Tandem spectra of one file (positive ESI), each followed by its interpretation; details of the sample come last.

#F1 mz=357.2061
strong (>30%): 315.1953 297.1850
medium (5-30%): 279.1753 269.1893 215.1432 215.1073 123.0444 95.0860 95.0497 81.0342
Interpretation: The ion is C22H29O4+. Estimated probability 1.00. Collision energy 27.5.
Assigned peaks: 315.1953 = C20H27O3+; 297.1850 = C20H25O2+; 279.1753 = C20H23O+; 215.1432 = C15H19O+; 215.1073 = C14H15O2+; 123.0444 = C7H7O2+; 95.0860 = C7H11+; 95.0497 = C6H7O+; 81.0342 = C5H5O+

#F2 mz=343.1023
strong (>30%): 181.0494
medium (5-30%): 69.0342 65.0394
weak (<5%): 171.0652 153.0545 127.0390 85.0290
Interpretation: The ion is C15H19O9+. Estimated probability 1.00. Collision energy 27.5.
Assigned peaks: 181.0494 = C9H9O4+; 171.0652 = C8H11O4+; 153.0545 = C8H9O3+; 127.0390 = C6H7O3+; 69.0342 = C4H5O+; 65.0394 = C5H5+

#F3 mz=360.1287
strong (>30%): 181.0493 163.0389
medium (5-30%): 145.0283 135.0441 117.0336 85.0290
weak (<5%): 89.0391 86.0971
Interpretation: [M+NH4]+ of C15H18O9: Glucocaffeic acid, O=C(O)C=Cc1ccc(OC2OC(CO)C(O)C(O)C2O)c(O)c1, or an isomer much like it. Estimated probability 0.92. Collision energy 27.5.
Chance of each structure for C15H18O9 [M+NH4]+: Glucocaffeic acid, O=C(O)C=Cc1ccc(OC2OC(CO)C(O)C(O)C2O)c(O)c1: 0.22; Caffeic acid 3-glucoside, O=C(O)C=Cc1ccc(O)c(OC2OC(CO)C(O)C(O)C2O)c1: 0.21; Caffeic acid hexoside, O=C(C=Cc1ccc(O)c(O)c1)OC1OC(CO)C(O)C(O)C1O: 0.11; something else: 0.46
Assigned peaks: 181.0493 = C9H9O4+; 163.0389 = C9H7O3+; 145.0283 = C9H5O2+; 135.0441 = C8H7O2+; 117.0336 = C8H5O+; 89.0391 = C7H5+; 85.0290 = C4H5O2+

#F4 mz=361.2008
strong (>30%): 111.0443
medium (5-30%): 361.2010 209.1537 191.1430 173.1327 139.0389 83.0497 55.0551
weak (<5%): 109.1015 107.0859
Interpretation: The ion is C21H29O5+. Estimated probability 1.00. Collision energy 27.5.
Assigned peaks: 361.2010 = C21H29O5+ (precursor); 209.1537 = C13H21O2+; 191.1430 = C13H19O+; 173.1327 = C13H17+; 139.0389 = C7H7O3+; 111.0443 = C6H7O2+; 109.1015 = C8H13+; 107.0859 = C8H11+; 83.0497 = C5H7O+; 55.0551 = C4H7+

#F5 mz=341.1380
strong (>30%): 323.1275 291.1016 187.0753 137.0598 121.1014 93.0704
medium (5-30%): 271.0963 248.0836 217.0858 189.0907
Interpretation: The ion is C20H21O5+. Estimated probability 1.00. Collision energy 27.5.
Assigned peaks: 323.1275 = C20H19O4+; 291.1016 = C19H15O3+; 271.0963 = C16H15O4+; 248.0836 = C17H12O2+•; 217.0858 = C13H13O3+; 189.0907 = C12H13O2+; 187.0753 = C12H11O2+; 137.0598 = C8H9O2+; 121.1014 = C9H13+; 93.0704 = C7H9+

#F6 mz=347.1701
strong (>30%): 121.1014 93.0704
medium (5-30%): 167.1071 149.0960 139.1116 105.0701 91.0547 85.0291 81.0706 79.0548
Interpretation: C16H27O8+; most likely C16H26O8 as [M+H]+. No structure assigned. Estimated probability 0.85. Collision energy 27.5.
Assigned peaks: 167.1071 = C10H15O2+; 149.0960 = C10H13O+; 139.1116 = C9H15O+; 121.1014 = C9H13+; 105.0701 = C8H9+; 93.0704 = C7H9+; 91.0547 = C7H7+; 85.0291 = C4H5O2+; 81.0706 = C6H9+; 79.0548 = C6H7+

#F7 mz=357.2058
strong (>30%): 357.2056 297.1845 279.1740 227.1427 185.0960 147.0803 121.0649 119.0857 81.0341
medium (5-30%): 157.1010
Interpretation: The ion is C22H29O4+. Estimated probability 0.99. Collision energy 27.5.
Assigned peaks: 357.2056 = C22H29O4+ (precursor); 297.1845 = C20H25O2+; 279.1740 = C20H23O+; 227.1427 = C16H19O+; 185.0960 = C13H13O+; 157.1010 = C12H13+; 147.0803 = C10H11O+; 121.0649 = C8H9O+; 119.0857 = C9H11+; 81.0341 = C5H5O+

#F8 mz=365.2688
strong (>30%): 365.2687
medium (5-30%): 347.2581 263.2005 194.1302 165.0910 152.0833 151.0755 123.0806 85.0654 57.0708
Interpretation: C22H37O4+; most likely C22H36O4 as [M+H]+. No structure assigned. Estimated probability 0.99. Collision energy 27.5.
Assigned peaks: 365.2687 = C22H37O4+ (precursor); 347.2581 = C22H35O3+; 263.2005 = C17H27O2+; 194.1302 = C12H18O2+•; 165.0910 = C10H13O2+; 152.0833 = C9H12O2+•; 151.0755 = C9H11O2+; 123.0806 = C8H11O+; 85.0654 = C5H9O+; 57.0708 = C4H9+

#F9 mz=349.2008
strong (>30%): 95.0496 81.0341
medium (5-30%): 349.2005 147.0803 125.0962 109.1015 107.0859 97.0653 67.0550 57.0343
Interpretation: The ion is C20H29O5+. Estimated probability 1.00. Collision energy 27.5.
Assigned peaks: 349.2005 = C20H29O5+ (precursor); 147.0803 = C10H11O+; 125.0962 = C8H13O+; 109.1015 = C8H13+; 107.0859 = C8H11+; 97.0653 = C6H9O+; 95.0496 = C6H7O+; 81.0341 = C5H5O+; 67.0550 = C5H7+; 57.0343 = C3H5O+

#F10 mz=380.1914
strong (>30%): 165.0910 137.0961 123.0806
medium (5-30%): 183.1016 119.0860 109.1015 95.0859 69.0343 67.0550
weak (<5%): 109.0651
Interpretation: C16H30NO9+; most likely C16H26O9 as [M+NH4]+. No structure assigned. Estimated probability 0.97. Collision energy 27.5.
Chance of each structure for C16H26O9 [M+NH4]+: CC1=C(COC2OC(CO)C(O)C(O)C2O)C(C(CO)C(=O)O)CC1: 0.15; something else: 0.85
Assigned peaks: 183.1016 = C10H15O3+; 165.0910 = C10H13O2+; 137.0961 = C9H13O+; 123.0806 = C8H11O+; 119.0860 = C9H11+; 109.1015 = C8H13+; 109.0651 = C7H9O+; 95.0859 = C7H11+; 69.0343 = C4H5O+; 67.0550 = C5H7+

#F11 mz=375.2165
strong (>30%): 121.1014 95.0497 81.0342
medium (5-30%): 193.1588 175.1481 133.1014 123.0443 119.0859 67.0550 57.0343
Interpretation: The ion is C22H31O5+. Estimated probability 1.00. Collision energy 27.5.
Assigned peaks: 193.1588 = C13H21O+; 175.1481 = C13H19+; 133.1014 = C10H13+; 123.0443 = C7H7O2+; 121.1014 = C9H13+; 119.0859 = C9H11+; 95.0497 = C6H7O+; 81.0342 = C5H5O+; 67.0550 = C5H7+; 57.0343 = C3H5O+

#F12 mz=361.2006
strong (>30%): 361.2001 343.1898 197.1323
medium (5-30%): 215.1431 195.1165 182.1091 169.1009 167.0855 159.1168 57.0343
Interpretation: The ion is C21H29O5+. Estimated probability 1.00. Collision energy 27.5.
Assigned peaks: 361.2001 = C21H29O5+ (precursor); 343.1898 = C21H27O4+; 215.1431 = C15H19O+; 197.1323 = C15H17+; 195.1165 = C15H15+; 182.1091 = C14H14+•; 169.1009 = C13H13+; 167.0855 = C13H11+; 159.1168 = C12H15+; 57.0343 = C3H5O+

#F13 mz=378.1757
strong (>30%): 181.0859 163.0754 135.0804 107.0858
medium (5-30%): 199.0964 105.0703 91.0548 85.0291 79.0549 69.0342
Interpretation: C16H28NO9+; most likely C16H24O9 as [M+NH4]+. No structure assigned. Class: Prenol lipids. Estimated probability 0.98. Collision energy 27.5.
Assigned peaks: 199.0964 = C10H15O4+; 181.0859 = C10H13O3+; 163.0754 = C10H11O2+; 135.0804 = C9H11O+; 107.0858 = C8H11+; 105.0703 = C8H9+; 91.0548 = C7H7+; 85.0291 = C4H5O2+; 79.0549 = C6H7+; 69.0342 = C4H5O+

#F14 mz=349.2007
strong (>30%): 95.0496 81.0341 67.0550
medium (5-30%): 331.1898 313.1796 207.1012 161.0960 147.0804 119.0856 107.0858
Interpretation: C20H29O5+; most likely C20H28O5 as [M+H]+. No structure assigned. Estimated probability 0.92. Collision energy 27.5.
Assigned peaks: 331.1898 = C20H27O4+; 313.1796 = C20H25O3+; 207.1012 = C12H15O3+; 161.0960 = C11H13O+; 147.0804 = C10H11O+; 119.0856 = C9H11+; 107.0858 = C8H11+; 95.0496 = C6H7O+; 81.0341 = C5H5O+; 67.0550 = C5H7+

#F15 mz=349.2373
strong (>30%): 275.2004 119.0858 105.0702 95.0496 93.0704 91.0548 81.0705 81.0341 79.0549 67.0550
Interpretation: The ion is C21H33O4+. Estimated probability 1.00. Collision energy 27.5.
Chance of each structure for C21H34O5 [M+H-H2O]+: CCC=CCC1C(=O)C=CC1CCCCCCCC(=O)OCC(O)CO: 0.38; something else: 0.62
Assigned peaks: 275.2004 = C18H27O2+; 119.0858 = C9H11+; 105.0702 = C8H9+; 95.0496 = C6H7O+; 93.0704 = C7H9+; 91.0548 = C7H7+; 81.0705 = C6H9+; 81.0341 = C5H5O+; 79.0549 = C6H7+; 67.0550 = C5H7+

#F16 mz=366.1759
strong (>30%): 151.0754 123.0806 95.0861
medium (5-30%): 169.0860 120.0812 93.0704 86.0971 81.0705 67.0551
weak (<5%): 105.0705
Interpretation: C15H28NO9+; most likely C15H24O9 as [M+NH4]+. No structure assigned. Class: Prenol lipids. Estimated probability 0.96. Collision energy 27.5.
Chance of each structure for C15H24O9 [M+NH4]+: Ajugol, CC1(O)CC(O)C2C=COC(OC3OC(CO)C(O)C(O)C3O)C21: 0.23; CC1=COC(OC2OC(CO)C(O)C(O)C2O)C2C(O)CC(O)C12: 0.09; CC1CC(O)C2(O)C=COC(OC3OC(CO)C(O)C(O)C3O)C12: 0.06; OCC1=CCC2(O)CCOC(OC3OC(CO)C(O)C(O)C3O)C12: 0.04; something else: 0.58
Assigned peaks: 169.0860 = C9H13O3+; 151.0754 = C9H11O2+; 123.0806 = C8H11O+; 105.0705 = C8H9+; 95.0861 = C7H11+; 93.0704 = C7H9+; 81.0705 = C6H9+; 67.0551 = C5H7+

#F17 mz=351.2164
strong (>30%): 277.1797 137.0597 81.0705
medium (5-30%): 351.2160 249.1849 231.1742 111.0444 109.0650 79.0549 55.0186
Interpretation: The ion is C20H31O5+. Estimated probability 0.99. Collision energy 27.5.
Assigned peaks: 351.2160 = C20H31O5+ (precursor); 277.1797 = C17H25O3+; 249.1849 = C16H25O2+; 231.1742 = C16H23O+; 137.0597 = C8H9O2+; 111.0444 = C6H7O2+; 109.0650 = C7H9O+; 81.0705 = C6H9+; 79.0549 = C6H7+; 55.0186 = C3H3O+

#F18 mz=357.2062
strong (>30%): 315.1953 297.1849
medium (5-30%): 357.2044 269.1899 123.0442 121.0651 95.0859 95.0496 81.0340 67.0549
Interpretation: The ion is C22H29O4+. Estimated probability 1.00. Collision energy 27.5.
Assigned peaks: 357.2044 = C22H29O4+ (precursor); 315.1953 = C20H27O3+; 297.1849 = C20H25O2+; 269.1899 = C19H25O+; 123.0442 = C7H7O2+; 121.0651 = C8H9O+; 95.0859 = C7H11+; 95.0496 = C6H7O+; 81.0340 = C5H5O+; 67.0549 = C5H7+

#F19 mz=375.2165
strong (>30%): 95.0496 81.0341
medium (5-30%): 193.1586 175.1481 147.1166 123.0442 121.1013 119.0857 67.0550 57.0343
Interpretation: The ion is C22H31O5+. Class: Prenol lipids. Estimated probability 1.00. Collision energy 27.5.
Assigned peaks: 193.1586 = C13H21O+; 175.1481 = C13H19+; 147.1166 = C11H15+; 123.0442 = C7H7O2+; 121.1013 = C9H13+; 119.0857 = C9H11+; 95.0496 = C6H7O+; 81.0341 = C5H5O+; 67.0550 = C5H7+; 57.0343 = C3H5O+

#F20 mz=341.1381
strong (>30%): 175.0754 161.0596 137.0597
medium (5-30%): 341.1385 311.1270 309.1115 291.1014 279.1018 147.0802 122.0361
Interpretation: The ion is C20H21O5+. Estimated probability 1.00. Collision energy 27.5.
Assigned peaks: 341.1385 = C20H21O5+ (precursor); 291.1014 = C19H15O3+; 279.1018 = C18H15O3+; 175.0754 = C11H11O2+; 161.0596 = C10H9O2+; 147.0802 = C10H11O+; 137.0597 = C8H9O2+; 122.0361 = C7H6O2+•

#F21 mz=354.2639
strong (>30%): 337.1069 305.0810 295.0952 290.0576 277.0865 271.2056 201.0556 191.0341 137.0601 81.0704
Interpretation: The ion is C20H36NO4+. Estimated probability 0.98. Collision energy 27.5.
Assigned peaks: 271.2056 = C19H27O+; 137.0601 = C8H9O2+; 81.0704 = C6H9+

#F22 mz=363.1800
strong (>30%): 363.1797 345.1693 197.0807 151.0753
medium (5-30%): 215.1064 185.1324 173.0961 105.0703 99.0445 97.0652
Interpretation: C20H27O6+; most likely C20H26O6 as [M+H]+. No structure assigned. Estimated probability 0.84. Collision energy 27.5.
Assigned peaks: 363.1797 = C20H27O6+ (precursor); 345.1693 = C20H25O5+; 215.1064 = C14H15O2+; 197.0807 = C10H13O4+; 185.1324 = C14H17+; 173.0961 = C12H13O+; 151.0753 = C9H11O2+; 105.0703 = C8H9+; 99.0445 = C5H7O2+; 97.0652 = C6H9O+

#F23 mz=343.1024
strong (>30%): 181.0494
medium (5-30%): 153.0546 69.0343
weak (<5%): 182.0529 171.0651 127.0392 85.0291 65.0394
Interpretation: The ion is C15H19O9+. Estimated probability 1.00. Collision energy 27.5.
Assigned peaks: 181.0494 = C9H9O4+; 153.0546 = C8H9O3+; 127.0392 = C6H7O3+; 69.0343 = C4H5O+; 65.0394 = C5H5+

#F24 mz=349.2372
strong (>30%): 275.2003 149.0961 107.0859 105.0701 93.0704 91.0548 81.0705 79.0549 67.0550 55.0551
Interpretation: The ion is C21H33O4+. Estimated probability 1.00. Collision energy 27.5.
Chance of each structure for C21H34O5 [M+H-H2O]+: CCC=CCC1C(=O)C=CC1CCCCCCCC(=O)OCC(O)CO: 0.38; something else: 0.62
Assigned peaks: 275.2003 = C18H27O2+; 149.0961 = C10H13O+; 107.0859 = C8H11+; 105.0701 = C8H9+; 93.0704 = C7H9+; 91.0548 = C7H7+; 81.0705 = C6H9+; 79.0549 = C6H7+; 67.0550 = C5H7+; 55.0551 = C4H7+

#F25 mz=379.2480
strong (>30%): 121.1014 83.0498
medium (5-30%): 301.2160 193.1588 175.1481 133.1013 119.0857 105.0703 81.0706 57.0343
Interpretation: The ion is C22H35O5+. Estimated probability 1.00. Collision energy 27.5.
Assigned peaks: 301.2160 = C20H29O2+; 193.1588 = C13H21O+; 175.1481 = C13H19+; 133.1013 = C10H13+; 121.1014 = C9H13+; 119.0857 = C9H11+; 105.0703 = C8H9+; 83.0498 = C5H7O+; 81.0706 = C6H9+; 57.0343 = C3H5O+

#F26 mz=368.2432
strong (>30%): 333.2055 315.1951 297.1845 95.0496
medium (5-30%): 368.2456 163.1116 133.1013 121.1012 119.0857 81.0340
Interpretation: C20H34NO5+; most likely C20H30O5 as [M+NH4]+. No structure assigned. Estimated probability 0.98. Collision energy 27.5.
Chance of each structure for C20H30O5 [M+NH4]+: CC1C(=O)C(O)C2C(C)(CO)CCCC2(C)C1(O)CCc1ccoc1: 0.07; CC1C(=O)C(O)C2C(C)(C)C(O)CCC2(C)C1(O)CCc1ccoc1: 0.04; something else: 0.89
Assigned peaks: 368.2456 = C20H34NO5+ (precursor); 333.2055 = C20H29O4+; 315.1951 = C20H27O3+; 297.1845 = C20H25O2+; 163.1116 = C11H15O+; 133.1013 = C10H13+; 121.1012 = C9H13+; 119.0857 = C9H11+; 95.0496 = C6H7O+; 81.0340 = C5H5O+

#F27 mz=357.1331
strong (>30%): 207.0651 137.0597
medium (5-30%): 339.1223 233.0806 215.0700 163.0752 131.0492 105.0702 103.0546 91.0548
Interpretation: The ion is C20H21O6+. Estimated probability 1.00. Collision energy 27.5.
Assigned peaks: 339.1223 = C20H19O5+; 233.0806 = C13H13O4+; 215.0700 = C13H11O3+; 207.0651 = C11H11O4+; 163.0752 = C10H11O2+; 137.0597 = C8H9O2+; 131.0492 = C9H7O+; 105.0702 = C8H9+; 103.0546 = C8H7+; 91.0548 = C7H7+

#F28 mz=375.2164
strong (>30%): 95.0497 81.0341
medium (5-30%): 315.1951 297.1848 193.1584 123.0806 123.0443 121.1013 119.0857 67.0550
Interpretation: The ion is C22H31O5+. Class: Prenol lipids. Estimated probability 1.00. Collision energy 27.5.
Assigned peaks: 315.1951 = C20H27O3+; 297.1848 = C20H25O2+; 193.1584 = C13H21O+; 123.0806 = C8H11O+; 123.0443 = C7H7O2+; 121.1013 = C9H13+; 119.0857 = C9H11+; 95.0497 = C6H7O+; 81.0341 = C5H5O+; 67.0550 = C5H7+

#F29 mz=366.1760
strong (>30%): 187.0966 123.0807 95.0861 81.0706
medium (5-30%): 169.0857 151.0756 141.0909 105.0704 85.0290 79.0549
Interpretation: C15H28NO9+; most likely C15H24O9 as [M+NH4]+. No structure assigned. Estimated probability 0.97. Collision energy 27.5.
Assigned peaks: 187.0966 = C9H15O4+; 169.0857 = C9H13O3+; 151.0756 = C9H11O2+; 141.0909 = C8H13O2+; 123.0807 = C8H11O+; 105.0704 = C8H9+; 95.0861 = C7H11+; 85.0290 = C4H5O2+; 81.0706 = C6H9+; 79.0549 = C6H7+

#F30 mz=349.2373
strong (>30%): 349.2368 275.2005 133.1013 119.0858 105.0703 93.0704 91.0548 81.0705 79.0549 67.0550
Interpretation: The ion is C21H33O4+. Estimated probability 1.00. Collision energy 27.5.
Chance of each structure for C21H34O5 [M+H-H2O]+: CCC=CCC1C(=O)C=CC1CCCCCCCC(=O)OCC(O)CO: 0.38; something else: 0.62
Assigned peaks: 349.2368 = C21H33O4+ (precursor); 275.2005 = C18H27O2+; 133.1013 = C10H13+; 119.0858 = C9H11+; 105.0703 = C8H9+; 93.0704 = C7H9+; 91.0548 = C7H7+; 81.0705 = C6H9+; 79.0549 = C6H7+; 67.0550 = C5H7+

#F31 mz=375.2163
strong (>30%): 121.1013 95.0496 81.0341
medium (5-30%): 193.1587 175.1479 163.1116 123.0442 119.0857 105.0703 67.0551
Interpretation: The ion is C22H31O5+. Estimated probability 1.00. Collision energy 27.5.
Assigned peaks: 193.1587 = C13H21O+; 175.1479 = C13H19+; 163.1116 = C11H15O+; 123.0442 = C7H7O2+; 121.1013 = C9H13+; 119.0857 = C9H11+; 105.0703 = C8H9+; 95.0496 = C6H7O+; 81.0341 = C5H5O+; 67.0551 = C5H7+

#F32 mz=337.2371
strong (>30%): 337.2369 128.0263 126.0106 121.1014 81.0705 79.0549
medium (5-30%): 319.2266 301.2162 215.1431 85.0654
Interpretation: The ion is C20H33O4+. Estimated probability 0.99. Collision energy 27.5.
Assigned peaks: 337.2369 = C20H33O4+ (precursor); 319.2266 = C20H31O3+; 301.2162 = C20H29O2+; 121.1014 = C9H13+; 85.0654 = C5H9O+; 81.0705 = C6H9+; 79.0549 = C6H7+

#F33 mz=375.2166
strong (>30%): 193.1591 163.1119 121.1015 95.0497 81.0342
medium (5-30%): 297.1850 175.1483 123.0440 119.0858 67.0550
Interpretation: The ion is C22H31O5+. Estimated probability 1.00. Collision energy 27.5.
Assigned peaks: 297.1850 = C20H25O2+; 193.1591 = C13H21O+; 175.1483 = C13H19+; 163.1119 = C11H15O+; 123.0440 = C7H7O2+; 121.1015 = C9H13+; 119.0858 = C9H11+; 95.0497 = C6H7O+; 81.0342 = C5H5O+; 67.0550 = C5H7+

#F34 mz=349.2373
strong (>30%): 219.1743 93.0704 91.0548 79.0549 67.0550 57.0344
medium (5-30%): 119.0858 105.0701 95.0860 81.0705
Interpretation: The ion is C21H33O4+. Estimated probability 0.98. Collision energy 27.5.
Assigned peaks: 219.1743 = C15H23O+; 119.0858 = C9H11+; 105.0701 = C8H9+; 95.0860 = C7H11+; 93.0704 = C7H9+; 91.0548 = C7H7+; 81.0705 = C6H9+; 79.0549 = C6H7+; 67.0550 = C5H7+; 57.0344 = C3H5O+

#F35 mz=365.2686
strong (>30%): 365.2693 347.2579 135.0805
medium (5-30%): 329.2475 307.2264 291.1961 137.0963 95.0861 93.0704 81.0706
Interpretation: The ion is C22H37O4+. Estimated probability 0.99. Collision energy 27.5.
Assigned peaks: 365.2693 = C22H37O4+ (precursor); 347.2579 = C22H35O3+; 329.2475 = C22H33O2+; 307.2264 = C19H31O3+; 291.1961 = C18H27O3+; 137.0963 = C9H13O+; 135.0805 = C9H11O+; 95.0861 = C7H11+; 93.0704 = C7H9+; 81.0706 = C6H9+

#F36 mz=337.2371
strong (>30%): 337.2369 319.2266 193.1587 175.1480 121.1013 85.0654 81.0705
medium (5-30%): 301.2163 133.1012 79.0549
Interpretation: The ion is C20H33O4+. Estimated probability 1.00. Collision energy 27.5.
Assigned peaks: 337.2369 = C20H33O4+ (precursor); 319.2266 = C20H31O3+; 301.2163 = C20H29O2+; 193.1587 = C13H21O+; 175.1480 = C13H19+; 133.1012 = C10H13+; 121.1013 = C9H13+; 85.0654 = C5H9O+; 81.0705 = C6H9+; 79.0549 = C6H7+

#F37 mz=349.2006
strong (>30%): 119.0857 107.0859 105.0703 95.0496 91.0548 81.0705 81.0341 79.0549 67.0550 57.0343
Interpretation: C20H29O5+; most likely C20H28O5 as [M+H]+. No structure assigned. Estimated probability 0.96. Collision energy 27.5.
Assigned peaks: 119.0857 = C9H11+; 107.0859 = C8H11+; 105.0703 = C8H9+; 95.0496 = C6H7O+; 91.0548 = C7H7+; 81.0705 = C6H9+; 81.0341 = C5H5O+; 79.0549 = C6H7+; 67.0550 = C5H7+; 57.0343 = C3H5O+

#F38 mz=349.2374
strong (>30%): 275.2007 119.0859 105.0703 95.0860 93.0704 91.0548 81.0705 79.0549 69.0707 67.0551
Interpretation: The ion is C21H33O4+. Estimated probability 1.00. Collision energy 27.5.
Chance of each structure for C21H34O5 [M+H-H2O]+: CCC=CCC1C(=O)C=CC1CCCCCCCC(=O)OCC(O)CO: 0.38; something else: 0.62
Assigned peaks: 275.2007 = C18H27O2+; 119.0859 = C9H11+; 105.0703 = C8H9+; 95.0860 = C7H11+; 93.0704 = C7H9+; 91.0548 = C7H7+; 81.0705 = C6H9+; 79.0549 = C6H7+; 69.0707 = C5H9+; 67.0551 = C5H7+

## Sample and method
Species named by the depositors: Leonurus japonicus
Acquired on: Q Exactive
Data set: Reference metabolome of Leonurus japonicus, several tissues, redundant spectra removed
